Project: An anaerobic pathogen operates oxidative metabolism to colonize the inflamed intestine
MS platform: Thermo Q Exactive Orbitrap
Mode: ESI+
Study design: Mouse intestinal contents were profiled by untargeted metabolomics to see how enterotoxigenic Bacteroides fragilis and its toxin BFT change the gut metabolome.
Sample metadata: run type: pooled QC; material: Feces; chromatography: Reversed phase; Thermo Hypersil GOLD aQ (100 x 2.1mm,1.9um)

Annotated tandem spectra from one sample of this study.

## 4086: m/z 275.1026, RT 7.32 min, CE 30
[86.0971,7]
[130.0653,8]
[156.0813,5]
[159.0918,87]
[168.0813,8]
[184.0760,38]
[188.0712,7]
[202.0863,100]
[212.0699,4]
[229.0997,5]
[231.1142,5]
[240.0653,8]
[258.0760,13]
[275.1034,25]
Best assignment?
Level 4: C14H14N2O4 | [M+H]+.
Peak assignments: 275.1034 C14H15N2O4+ precursor; 258.0760 C14H12NO4+ loss of NH3; 240.0653 C14H10NO3+ loss of H2O + NH3; 212.0699 C13H10NO2+ loss of CH5NO2; 202.0863 C12H12NO2+ loss of C2H3NO2; 188.0712 C11H10NO2+ loss of C3H5NO2; 184.0760 C12H10NO+ loss of C2H5NO3; 168.0813 C12H10N+ loss of C2H5NO4; 159.0918 C10H11N2+ loss of C4H4O4; 156.0813 C11H10N+ loss of C3H5NO4; 130.0653 C9H8N+ loss of C5H7NO4

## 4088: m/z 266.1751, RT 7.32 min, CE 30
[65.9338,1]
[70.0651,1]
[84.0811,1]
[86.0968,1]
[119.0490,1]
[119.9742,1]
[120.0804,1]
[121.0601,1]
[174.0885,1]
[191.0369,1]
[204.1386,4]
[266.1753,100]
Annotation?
Ion formula C15H24NO3+; adduct and structure open. Estimated probability 0.94.
Peak assignments: 266.1753 C15H24NO3+ precursor; 204.1386 C13H18NO+ loss of C2H6O2; 120.0804 C8H10N+ loss of C7H14O3; 119.0490 C8H7O+ loss of C7H17NO2; 86.0968 C5H12N+ loss of C10H12O3; 84.0811 C5H10N+ loss of C10H14O3; 70.0651 C4H8N+ loss of C11H16O3

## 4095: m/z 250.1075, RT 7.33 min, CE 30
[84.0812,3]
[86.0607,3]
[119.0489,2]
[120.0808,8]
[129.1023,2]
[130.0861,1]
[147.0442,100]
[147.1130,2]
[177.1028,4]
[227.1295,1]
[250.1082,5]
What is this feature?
Ion formula C13H16NO4+; adduct and structure open. Estimated probability 0.99.
Peak assignments: 250.1082 C13H16NO4+ precursor; 147.0442 C9H7O2+ loss of C4H9NO2; 120.0808 C8H10N+ loss of C5H6O4

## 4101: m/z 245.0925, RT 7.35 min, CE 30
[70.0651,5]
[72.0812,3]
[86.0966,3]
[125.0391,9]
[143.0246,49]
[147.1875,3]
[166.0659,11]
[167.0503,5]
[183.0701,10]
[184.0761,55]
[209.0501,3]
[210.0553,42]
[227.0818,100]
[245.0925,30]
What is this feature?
Formula C13H12N2O3 ([M+H]+), rings plus double bonds: 9. No structure assigned.
Peak assignments: 245.0925 C13H13N2O3+ precursor; 227.0818 C13H11N2O2+ loss of H2O; 210.0553 C13H8NO2+ loss of H2O + NH3; 184.0761 C12H10NO+ loss of CH3NO2; 166.0659 C12H8N+ loss of CH5NO3; 70.0651 C4H8N+ loss of C9H5NO3

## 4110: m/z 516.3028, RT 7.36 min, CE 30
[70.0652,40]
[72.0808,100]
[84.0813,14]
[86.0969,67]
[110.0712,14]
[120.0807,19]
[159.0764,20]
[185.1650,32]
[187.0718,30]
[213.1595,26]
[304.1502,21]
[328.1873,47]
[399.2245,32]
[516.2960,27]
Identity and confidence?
C23H42N5O8+; most likely C23H41N5O8 as [M+H]+. No structure assigned. Estimated probability 0.98.
Peak assignments: 399.2245 C18H31N4O6+ loss of C5H11NO2; 328.1873 C15H26N3O5+ loss of C8H16N2O3; 304.1502 C12H22N3O6+; 213.1595 C11H21N2O2+; 187.0718 C7H11N2O4+; 185.1650 C10H21N2O+; 159.0764 C6H11N2O3+; 120.0807 C8H10N+; 110.0712 C5H8N3+; 86.0969 C5H12N+; 84.0813 C5H10N+; 72.0808 C4H10N+; 70.0652 C4H8N+
